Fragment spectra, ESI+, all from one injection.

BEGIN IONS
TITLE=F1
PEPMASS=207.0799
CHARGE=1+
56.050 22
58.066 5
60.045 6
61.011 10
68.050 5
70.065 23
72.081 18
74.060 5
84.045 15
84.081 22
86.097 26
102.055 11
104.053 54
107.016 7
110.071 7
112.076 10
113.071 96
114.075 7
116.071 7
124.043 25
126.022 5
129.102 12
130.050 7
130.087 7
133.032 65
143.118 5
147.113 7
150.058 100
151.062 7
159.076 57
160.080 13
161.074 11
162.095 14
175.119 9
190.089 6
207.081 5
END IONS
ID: [M+H]+, C7H14N2O3S, CSCCC(NC(=O)CN)C(=O)O, Glycyl-dl-methionine [level 2]. Compound class: Organic acids and derivatives > Carboxylic acids and derivatives. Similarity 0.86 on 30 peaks. Observed at 0.5 min.
Peak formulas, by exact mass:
  m/z 56.050 C3H6N+
  m/z 60.045 C2H6NO+
  m/z 61.011 C2H5S+
  m/z 68.050 C4H6N+
  m/z 70.065 C4H8N+
  m/z 72.081 C4H10N+
  m/z 74.060 C3H8NO+
  m/z 84.045 C4H6NO+
  m/z 84.081 C5H10N+
  m/z 86.097 C5H12N+
  m/z 102.055 C4H8NO2+
  m/z 104.053 C4H10NS+
  m/z 113.071 C5H9N2O+
  m/z 116.071 C5H10NO2+
  m/z 129.102 C6H13N2O+
  m/z 130.050 C5H8NO3+
  m/z 133.032 C5H9O2S+ (piece *C(CCSC)C(=O)O)
  m/z 143.118 C7H15N2O+
  m/z 150.058 C5H12NO2S+ (piece *NC(CCSC)C(=O)O)
  m/z 159.076 C6H11N2O3+
  m/z 161.074 C6H13N2OS+
  m/z 207.081 C7H15N2O3S+ precursor

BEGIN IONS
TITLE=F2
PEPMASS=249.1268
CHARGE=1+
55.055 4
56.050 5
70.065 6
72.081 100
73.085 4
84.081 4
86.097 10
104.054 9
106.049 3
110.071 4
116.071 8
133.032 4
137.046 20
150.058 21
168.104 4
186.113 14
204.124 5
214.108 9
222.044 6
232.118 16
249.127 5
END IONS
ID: Composition C10H21N2O3S+; not identified further. Likely class: Carboxylic acids and derivatives. (p = 0.99). Observed at 0.6 min.
Peak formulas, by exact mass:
  m/z 55.055 C4H7+
  m/z 56.050 C3H6N+
  m/z 70.065 C4H8N+
  m/z 72.081 C4H10N+
  m/z 84.081 C5H10N+
  m/z 86.097 C5H12N+
  m/z 116.071 C5H10NO2+
  m/z 133.032 C5H9O2S+
  m/z 150.058 C5H12NO2S+
  m/z 186.113 C9H16NO3+
  m/z 249.127 C10H21N2O3S+ precursor

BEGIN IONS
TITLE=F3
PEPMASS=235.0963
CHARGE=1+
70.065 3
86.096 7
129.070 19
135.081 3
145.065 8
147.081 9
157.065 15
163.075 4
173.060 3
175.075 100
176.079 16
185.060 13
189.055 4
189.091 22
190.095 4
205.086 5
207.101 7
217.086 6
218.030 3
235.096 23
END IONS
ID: Composition C13H15O4+; not identified further. (p = 1.00). Observed at 2.1 min.
Peak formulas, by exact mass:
  m/z 129.070 C10H9+
  m/z 145.065 C10H9O+
  m/z 147.081 C10H11O+
  m/z 157.065 C11H9O+
  m/z 175.075 C11H11O2+
  m/z 185.060 C12H9O2+
  m/z 189.091 C12H13O2+
  m/z 205.086 C12H13O3+
  m/z 207.101 C12H15O3+
  m/z 217.086 C13H13O3+
  m/z 235.096 C13H15O4+ precursor

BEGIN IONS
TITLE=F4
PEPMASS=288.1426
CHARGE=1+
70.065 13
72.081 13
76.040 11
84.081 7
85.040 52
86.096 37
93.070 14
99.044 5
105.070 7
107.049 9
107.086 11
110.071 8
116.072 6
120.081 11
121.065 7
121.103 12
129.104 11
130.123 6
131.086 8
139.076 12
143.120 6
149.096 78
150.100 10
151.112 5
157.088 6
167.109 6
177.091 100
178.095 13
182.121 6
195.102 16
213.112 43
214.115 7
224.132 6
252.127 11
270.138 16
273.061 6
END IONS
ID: C13H22NO6+; most likely C13H21NO6 as [M+H]+. No structure assigned. Likely class: Carboxylic acids and derivatives. (p = 0.90). Observed at 2.1 min.
Peak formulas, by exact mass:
  m/z 70.065 C4H8N+
  m/z 72.081 C4H10N+
  m/z 76.040 C2H6NO2+
  m/z 84.081 C5H10N+
  m/z 86.096 C5H12N+
  m/z 93.070 C7H9+
  m/z 99.044 C5H7O2+
  m/z 105.070 C8H9+
  m/z 107.049 C7H7O+
  m/z 107.086 C8H11+
  m/z 120.081 C8H10N+
  m/z 121.065 C8H9O+
  m/z 130.123 C7H16NO+
  m/z 131.086 C10H11+
  m/z 139.076 C8H11O2+
  m/z 149.096 C10H13O+
  m/z 151.112 C10H15O+
  m/z 177.091 C11H13O2+
  m/z 195.102 C11H15O3+
  m/z 213.112 C11H17O4+

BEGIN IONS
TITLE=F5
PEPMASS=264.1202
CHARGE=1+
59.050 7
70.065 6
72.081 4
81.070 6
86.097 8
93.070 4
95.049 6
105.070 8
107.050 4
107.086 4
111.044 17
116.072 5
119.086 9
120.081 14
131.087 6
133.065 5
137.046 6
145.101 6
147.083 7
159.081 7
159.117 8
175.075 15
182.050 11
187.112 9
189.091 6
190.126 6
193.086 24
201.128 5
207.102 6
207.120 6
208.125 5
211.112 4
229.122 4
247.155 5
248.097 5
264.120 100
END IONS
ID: Composition C12H19NNaO4+; not identified further. Likely class: Carboxylic acids and derivatives. This ion alone may not settle the call. (p = 0.98). Observed at 2.5 min.
Peak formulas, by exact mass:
  m/z 59.050 C3H7O+
  m/z 70.065 C4H8N+
  m/z 72.081 C4H10N+
  m/z 81.070 C6H9+
  m/z 86.097 C5H12N+
  m/z 93.070 C7H9+
  m/z 95.049 C6H7O+
  m/z 105.070 C8H9+
  m/z 107.086 C8H11+
  m/z 111.044 C6H7O2+
  m/z 119.086 C9H11+
  m/z 120.081 C8H10N+
  m/z 133.065 C9H9O+
  m/z 145.101 C11H13+
  m/z 159.081 C11H11O+
  m/z 175.075 C11H11O2+
  m/z 189.091 C12H13O2+
  m/z 193.086 C11H13O3+
  m/z 207.102 C12H15O3+
  m/z 264.120 C12H19NNaO4+ precursor

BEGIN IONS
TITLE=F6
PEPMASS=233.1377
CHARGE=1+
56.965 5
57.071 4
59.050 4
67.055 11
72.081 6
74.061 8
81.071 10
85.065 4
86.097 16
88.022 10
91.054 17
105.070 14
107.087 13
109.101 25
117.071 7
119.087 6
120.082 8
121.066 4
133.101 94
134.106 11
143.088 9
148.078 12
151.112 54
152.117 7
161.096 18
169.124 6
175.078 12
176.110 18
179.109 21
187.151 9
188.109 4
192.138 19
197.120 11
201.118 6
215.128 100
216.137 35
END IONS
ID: Ion C11H21O5+; neutral C11H20O5, RDBE 2; structure open. Observed at 2.5 min.
Peak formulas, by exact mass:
  m/z 67.055 C5H7+
  m/z 81.071 C6H9+
  m/z 91.054 C7H7+
  m/z 105.070 C8H9+
  m/z 109.101 C8H13+
  m/z 119.087 C9H11+
  m/z 133.101 C10H13+
  m/z 151.112 C10H15O+
  m/z 161.096 C11H13O+
  m/z 215.128 C11H19O4+

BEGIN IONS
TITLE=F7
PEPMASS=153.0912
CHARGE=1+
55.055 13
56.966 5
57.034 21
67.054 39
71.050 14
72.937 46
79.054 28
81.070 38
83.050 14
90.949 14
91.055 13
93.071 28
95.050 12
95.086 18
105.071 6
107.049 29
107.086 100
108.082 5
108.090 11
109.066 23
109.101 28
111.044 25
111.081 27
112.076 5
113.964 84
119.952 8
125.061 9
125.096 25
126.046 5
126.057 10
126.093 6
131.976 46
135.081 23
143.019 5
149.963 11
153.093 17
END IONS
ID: Composition C9H13O2+; not identified further. (p = 1.00). Observed at 2.6 min.
Peak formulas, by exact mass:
  m/z 55.055 C4H7+
  m/z 57.034 C3H5O+
  m/z 67.054 C5H7+
  m/z 71.050 C4H7O+
  m/z 79.054 C6H7+
  m/z 81.070 C6H9+
  m/z 83.050 C5H7O+
  m/z 91.055 C7H7+
  m/z 93.071 C7H9+
  m/z 95.050 C6H7O+
  m/z 95.086 C7H11+
  m/z 105.071 C8H9+
  m/z 107.049 C7H7O+
  m/z 107.086 C8H11+
  m/z 109.101 C8H13+
  m/z 111.044 C6H7O2+
  m/z 111.081 C7H11O+
  m/z 125.096 C8H13O+
  m/z 135.081 C9H11O+
  m/z 153.093 C9H13O2+ precursor

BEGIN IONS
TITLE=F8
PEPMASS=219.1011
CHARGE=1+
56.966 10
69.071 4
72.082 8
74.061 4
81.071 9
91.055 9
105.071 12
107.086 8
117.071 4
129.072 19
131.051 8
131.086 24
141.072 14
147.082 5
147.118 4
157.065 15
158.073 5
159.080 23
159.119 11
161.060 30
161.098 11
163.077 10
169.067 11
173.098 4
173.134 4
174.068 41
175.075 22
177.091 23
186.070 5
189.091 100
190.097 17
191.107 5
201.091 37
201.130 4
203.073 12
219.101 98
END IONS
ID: Composition C13H15O3+; not identified further. (p = 0.99). Observed at 2.7 min.
Peak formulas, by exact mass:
  m/z 69.071 C5H9+
  m/z 81.071 C6H9+
  m/z 91.055 C7H7+
  m/z 107.086 C8H11+
  m/z 117.071 C9H9+
  m/z 131.086 C10H11+
  m/z 147.118 C11H15+
  m/z 157.065 C11H9O+
  m/z 159.080 C11H11O+
  m/z 161.060 C10H9O2+
  m/z 174.068 C11H10O2+•
  m/z 175.075 C11H11O2+
  m/z 177.091 C11H13O2+
  m/z 189.091 C12H13O2+
  m/z 191.107 C12H15O2+
  m/z 201.091 C13H13O2+
  m/z 219.101 C13H15O3+ precursor

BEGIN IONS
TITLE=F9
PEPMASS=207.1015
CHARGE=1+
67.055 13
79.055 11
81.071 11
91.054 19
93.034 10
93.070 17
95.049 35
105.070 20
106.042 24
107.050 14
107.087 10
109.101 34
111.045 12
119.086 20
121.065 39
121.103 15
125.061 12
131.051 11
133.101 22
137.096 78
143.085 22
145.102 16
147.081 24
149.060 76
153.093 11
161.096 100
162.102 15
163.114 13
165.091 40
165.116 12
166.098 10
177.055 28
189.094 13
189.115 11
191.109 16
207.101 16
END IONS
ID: Composition C12H15O3+; not identified further. (p = 0.99). Observed at 2.8 min.
Peak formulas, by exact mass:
  m/z 67.055 C5H7+
  m/z 79.055 C6H7+
  m/z 81.071 C6H9+
  m/z 91.054 C7H7+
  m/z 93.034 C6H5O+
  m/z 93.070 C7H9+
  m/z 95.049 C6H7O+
  m/z 105.070 C8H9+
  m/z 106.042 C7H6O+•
  m/z 107.050 C7H7O+
  m/z 107.087 C8H11+
  m/z 109.101 C8H13+
  m/z 119.086 C9H11+
  m/z 121.065 C8H9O+
  m/z 133.101 C10H13+
  m/z 137.096 C9H13O+
  m/z 143.085 C11H11+
  m/z 145.102 C11H13+
  m/z 147.081 C10H11O+
  m/z 149.060 C9H9O2+
  m/z 161.096 C11H13O+
  m/z 165.091 C10H13O2+
  m/z 177.055 C10H9O3+
  m/z 207.101 C12H15O3+ precursor

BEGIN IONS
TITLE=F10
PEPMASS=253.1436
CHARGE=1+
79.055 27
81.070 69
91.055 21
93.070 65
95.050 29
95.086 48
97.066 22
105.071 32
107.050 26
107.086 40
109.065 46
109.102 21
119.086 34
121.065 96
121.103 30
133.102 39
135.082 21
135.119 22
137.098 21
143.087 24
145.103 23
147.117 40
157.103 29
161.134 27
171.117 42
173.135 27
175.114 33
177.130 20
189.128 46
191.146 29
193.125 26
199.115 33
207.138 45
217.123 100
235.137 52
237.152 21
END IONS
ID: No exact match. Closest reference: Burrodin, C=C1C(=O)OC2CC(C)C3C(O)CC(=O)C3(C)CC12 ([M+H]+ 265.1434), shifted by -12.0000 (-C). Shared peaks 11, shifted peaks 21. So [M+H]+ of C14H20O4. The link is tentative. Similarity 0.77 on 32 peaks. Observed at 2.8 min.
Peak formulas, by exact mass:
  m/z 81.070 C6H9+
  m/z 93.070 C7H9+
  m/z 95.050 C6H7O+
  m/z 95.086 C7H11+
  m/z 97.066 C6H9O+
  m/z 105.071 C8H9+
  m/z 107.086 C8H11+
  m/z 109.065 C7H9O+
  m/z 119.086 C9H11+
  m/z 121.065 C8H9O+
  m/z 133.102 C10H13+
  m/z 147.117 C11H15+
  m/z 171.117 C13H15+
  m/z 189.128 C13H17O+
  m/z 207.138 C13H19O2+
  m/z 217.123 C14H17O2+

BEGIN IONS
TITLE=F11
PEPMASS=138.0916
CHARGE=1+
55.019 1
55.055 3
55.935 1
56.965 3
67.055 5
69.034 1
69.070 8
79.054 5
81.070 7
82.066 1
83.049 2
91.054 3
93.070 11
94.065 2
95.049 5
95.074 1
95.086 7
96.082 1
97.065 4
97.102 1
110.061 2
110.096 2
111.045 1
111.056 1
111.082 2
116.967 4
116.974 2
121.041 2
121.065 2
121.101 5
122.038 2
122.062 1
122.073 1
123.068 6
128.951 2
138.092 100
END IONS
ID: Composition C8H12NO+; not identified further. (p = 0.99). Observed at 2.9 min.
Peak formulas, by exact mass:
  m/z 55.019 C3H3O+
  m/z 55.055 C4H7+
  m/z 67.055 C5H7+
  m/z 69.034 C4H5O+
  m/z 69.070 C5H9+
  m/z 79.054 C6H7+
  m/z 81.070 C6H9+
  m/z 82.066 C5H8N+
  m/z 83.049 C5H7O+
  m/z 91.054 C7H7+
  m/z 93.070 C7H9+
  m/z 94.065 C6H8N+
  m/z 95.049 C6H7O+
  m/z 95.086 C7H11+
  m/z 96.082 C6H10N+
  m/z 97.065 C6H9O+
  m/z 110.096 C7H12N+
  m/z 121.065 C8H9O+
  m/z 122.073 C8H10O+•
  m/z 123.068 C7H9NO+•
  m/z 138.092 C8H12NO+ precursor

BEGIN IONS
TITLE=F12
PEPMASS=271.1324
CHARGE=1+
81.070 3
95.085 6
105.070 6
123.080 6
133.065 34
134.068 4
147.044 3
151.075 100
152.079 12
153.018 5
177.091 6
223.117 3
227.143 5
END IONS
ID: Ion formula probably C17H19O3+. (p = 0.53). Observed at 3.7 min.
Peak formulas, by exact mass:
  m/z 95.085 C7H11+
  m/z 105.070 C8H9+
  m/z 123.080 C8H11O+
  m/z 133.065 C9H9O+
  m/z 151.075 C9H11O2+
  m/z 177.091 C11H13O2+
  m/z 227.143 C16H19O+

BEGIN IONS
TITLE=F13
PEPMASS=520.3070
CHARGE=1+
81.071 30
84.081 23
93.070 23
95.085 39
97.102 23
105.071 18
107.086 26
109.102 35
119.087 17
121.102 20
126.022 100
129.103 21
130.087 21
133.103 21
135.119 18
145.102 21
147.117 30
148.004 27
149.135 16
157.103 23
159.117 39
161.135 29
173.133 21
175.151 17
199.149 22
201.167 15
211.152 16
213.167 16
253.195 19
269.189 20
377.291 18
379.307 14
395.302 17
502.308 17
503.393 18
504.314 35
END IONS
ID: Level 3: related to the [M+H-H2O]+ ion of (((3b)-3-hydroxy-24-oxocholan-5-en-24-yl)amino)ethanesulfonic acid, CC(CCC(=O)NCCS(=O)(=O)O)C1CCC2C3CC=C4CC(O)CCC4(C)C3CCC12C, with +C3H4O (+56.0262 Da). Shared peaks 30, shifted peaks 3. That gives C29H46NO5S+. The scaffold is a hypothesis. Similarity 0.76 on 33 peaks. Observed at 3.9 min.
Peak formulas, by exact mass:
  m/z 81.071 C6H9+
  m/z 93.070 C7H9+
  m/z 95.085 C7H11+
  m/z 107.086 C8H11+
  m/z 121.102 C9H13+
  m/z 126.022 C2H8NO3S+
  m/z 145.102 C11H13+
  m/z 147.117 C11H15+
  m/z 159.117 C12H15+
  m/z 173.133 C13H17+
  m/z 175.151 C10H23S+
  m/z 199.149 C15H19+
  m/z 201.167 C12H25S+
  m/z 211.152 C13H23S+
  m/z 213.167 C13H25S+
  m/z 269.189 C19H25O+

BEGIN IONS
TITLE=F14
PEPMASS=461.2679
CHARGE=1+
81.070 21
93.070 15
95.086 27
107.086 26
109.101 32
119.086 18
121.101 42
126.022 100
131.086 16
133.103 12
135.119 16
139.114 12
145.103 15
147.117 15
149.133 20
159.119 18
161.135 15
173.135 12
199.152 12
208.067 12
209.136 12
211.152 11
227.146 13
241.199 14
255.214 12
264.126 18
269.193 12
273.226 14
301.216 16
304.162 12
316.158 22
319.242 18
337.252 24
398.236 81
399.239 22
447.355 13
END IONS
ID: Composition C22H41N2O6S+; not identified further. This ion alone may not settle the call. (p = 0.96). Observed at 3.9 min.
Peak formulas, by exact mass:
  m/z 81.070 C6H9+
  m/z 93.070 C7H9+
  m/z 95.086 C7H11+
  m/z 107.086 C8H11+
  m/z 109.101 C8H13+
  m/z 119.086 C9H11+
  m/z 121.101 C9H13+
  m/z 126.022 C2H8NO3S+
  m/z 131.086 C10H11+
  m/z 147.117 C11H15+
  m/z 149.133 C11H17+
  m/z 159.119 C9H19S+
  m/z 161.135 C9H21S+
  m/z 173.135 C10H21S+
  m/z 199.152 C12H23S+
  m/z 208.067 C10H12N2OS+•
  m/z 209.136 C13H21S+
  m/z 211.152 C13H23S+
  m/z 227.146 C13H23OS+
  m/z 241.199 C15H29S+
  m/z 255.214 C16H31S+
  m/z 264.126 C11H22NO4S+
  m/z 269.193 C16H29OS+
  m/z 273.226 C16H33OS+
  m/z 301.216 C20H29O2+
  m/z 316.158 C15H26NO4S+
  m/z 319.242 C16H35N2O2S+
  m/z 337.252 C16H37N2O3S+
  m/z 398.236 C21H36NO4S+

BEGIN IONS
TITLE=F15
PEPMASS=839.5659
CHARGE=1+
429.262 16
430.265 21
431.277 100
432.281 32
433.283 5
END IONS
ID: Composition C48H80NaO10+; not identified further. Likely class: Steroids and steroid derivatives. (p = 1.00). Observed at 4.0 min.

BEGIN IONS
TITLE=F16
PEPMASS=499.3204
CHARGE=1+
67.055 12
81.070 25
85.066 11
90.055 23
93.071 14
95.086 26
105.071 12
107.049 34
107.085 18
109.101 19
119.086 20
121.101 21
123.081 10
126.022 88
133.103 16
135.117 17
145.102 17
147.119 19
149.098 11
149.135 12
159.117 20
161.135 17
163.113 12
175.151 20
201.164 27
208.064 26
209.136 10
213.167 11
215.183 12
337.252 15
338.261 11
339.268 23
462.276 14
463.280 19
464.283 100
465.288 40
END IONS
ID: Ion formula probably C26H47N2O5S+. (p = 0.65). Observed at 4.3 min.
Peak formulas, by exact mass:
  m/z 67.055 C5H7+
  m/z 81.070 C6H9+
  m/z 85.066 C5H9O+
  m/z 90.055 C3H8NO2+
  m/z 93.071 C7H9+
  m/z 95.086 C7H11+
  m/z 107.049 C7H7O+
  m/z 107.085 C8H11+
  m/z 109.101 C8H13+
  m/z 119.086 C9H11+
  m/z 121.101 C9H13+
  m/z 123.081 C8H11O+
  m/z 126.022 C2H8NO3S+
  m/z 135.117 C10H15+
  m/z 145.102 C11H13+
  m/z 159.117 C12H15+
  m/z 175.151 C10H23S+
  m/z 201.164 C15H21+
  m/z 208.064 C7H14NO4S+
  m/z 209.136 C13H21S+
  m/z 213.167 C13H25S+
  m/z 215.183 C13H27S+
  m/z 338.261 C24H34O+•
  m/z 339.268 C24H35O+
  m/z 464.283 C26H42NO4S+
Structure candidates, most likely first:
  CC(CCC(=O)NCCS(=O)(=O)O)C1CCC2C3CC=C4CC(O)CCC4(C)C3CCC12C as [M+NH4]+ 0.09
  CC(CCC(=O)NCCS(=O)(=O)O)C1CCC2C3C(O)CC4CC=CCC4(C)C3CCC12C as [M+NH4]+ (in silico) 0.03
  CC(CCC(=O)NCCS(=O)(=O)O)C1CCC2C3C(O)CC4CC(N)CCC4(C)C3CCC12C as [M+H]+ 0.03
  not listed 0.85

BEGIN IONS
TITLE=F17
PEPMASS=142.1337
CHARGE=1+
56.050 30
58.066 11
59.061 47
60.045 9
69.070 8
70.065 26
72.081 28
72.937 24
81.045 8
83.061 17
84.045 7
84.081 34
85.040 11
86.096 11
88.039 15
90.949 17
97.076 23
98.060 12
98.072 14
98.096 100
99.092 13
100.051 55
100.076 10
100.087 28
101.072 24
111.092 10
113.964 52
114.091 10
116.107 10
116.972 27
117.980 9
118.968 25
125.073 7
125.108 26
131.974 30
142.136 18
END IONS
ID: Composition C7H16N3+; not identified further. (p = 0.96). Observed at 6.7 min.
Peak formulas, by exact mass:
  m/z 56.050 C3H6N+
  m/z 58.066 C3H8N+
  m/z 59.061 C2H7N2+
  m/z 69.070 C5H9+
  m/z 70.065 C4H8N+
  m/z 72.081 C4H10N+
  m/z 83.061 C4H7N2+
  m/z 84.081 C5H10N+
  m/z 86.096 C5H12N+
  m/z 97.076 C5H9N2+
  m/z 98.072 C4H8N3+
  m/z 98.096 C6H12N+
  m/z 99.092 C5H11N2+
  m/z 100.087 C4H10N3+
  m/z 111.092 C6H11N2+
  m/z 125.108 C7H13N2+

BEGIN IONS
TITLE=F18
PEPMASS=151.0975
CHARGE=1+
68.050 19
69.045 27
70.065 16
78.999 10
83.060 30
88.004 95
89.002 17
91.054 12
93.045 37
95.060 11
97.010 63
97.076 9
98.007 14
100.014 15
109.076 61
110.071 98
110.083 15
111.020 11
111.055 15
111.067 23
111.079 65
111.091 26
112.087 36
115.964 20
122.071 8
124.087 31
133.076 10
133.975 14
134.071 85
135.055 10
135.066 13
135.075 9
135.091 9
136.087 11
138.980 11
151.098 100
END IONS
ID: Composition C7H11N4+; not identified further. (p = 0.98). Observed at 7.8 min.
Peak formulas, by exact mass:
  m/z 68.050 C4H6N+
  m/z 69.045 C3H5N2+
  m/z 70.065 C4H8N+
  m/z 83.060 C4H7N2+
  m/z 93.045 C5H5N2+
  m/z 95.060 C5H7N2+
  m/z 97.076 C5H9N2+
  m/z 109.076 C6H9N2+
  m/z 110.071 C5H8N3+
  m/z 111.067 C4H7N4+
  m/z 111.091 C6H11N2+
  m/z 112.087 C5H10N3+
  m/z 122.071 C6H8N3+
  m/z 124.087 C6H10N3+
  m/z 134.071 C7H8N3+
  m/z 135.066 C6H7N4+
  m/z 151.098 C7H11N4+ precursor

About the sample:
Organism or sample type: Mus musculus
MS platform: Q-Exactive
Preparation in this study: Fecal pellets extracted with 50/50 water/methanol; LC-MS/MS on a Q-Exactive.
Sample: cage: 2; dose: 8 weeks; time: collection 16; latitude and longitude as deposited: 32.84 N, 117.26 W; setting: In chamber; genotype: LDLR knockout; medium: high-fat diet; treatment: intermittent hypoxia (IHH); material: feces; extract: 50/50 water/methanol
Dataset: Mouse Fecal Metabolites
Repository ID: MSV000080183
